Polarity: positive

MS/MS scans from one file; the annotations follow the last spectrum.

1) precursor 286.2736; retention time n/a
strong (>30%): 58.065 [C3H8N+]
medium (5-30%): 286.274 [C17H36NO2+ precursor] 226.893 208.883 180.888
weak (<5%): 118.086 [C5H12NO2+ (C12H24 lost)] 72.937
2) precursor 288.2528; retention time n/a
strong (>30%): 106.087 [C4H12NO2+ (C12H22O lost)] 88.076 [C4H10NO+] 70.065 [C4H8N+]
medium (5-30%): 227.201 [C14H27O2+ (C2H7NO lost)] 196.090 195.175 195.138 195.103 194.163 194.118 141.003 139.006 95.086 [C7H11+ (C9H23NO3 lost)] 91.055 72.937 71.086 [C5H11+] 67.054 [C5H7+] 57.070 [C4H9+]
3) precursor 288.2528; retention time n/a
strong (>30%): 116.071 [C5H10NO2+ (C11H24O lost)] 106.086 [C4H12NO2+ (C12H22O lost)] 88.076 [C4H10NO+] 71.086 [C5H11+] 70.065 [C4H8N+] 57.070 [C4H9+]
medium (5-30%): 288.257 [C16H34NO3+ precursor] 195.174 [C13H23O+ (C3H11NO2 lost)] 195.138 102.055 [C4H8NO2+ (C12H26O lost)] 86.060 [C4H8NO+] 85.101 [C6H13+] 73.029 [C3H5O2+]

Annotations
1 (286.2736): Ion formula C17H36NO2+; adduct and structure open.
2 (288.2528): Tentative: Lauryl diethanolamide (C16H33NO3, [M+H]+), CCCCCCCCCCCC(=O)N(CCO)CCO, or a close isomer. Chain, branch and double-bond positions are not determined.
3 (288.2528): C16H34NO3+; most likely C16H33NO3 as [M+H]+. No structure assigned.
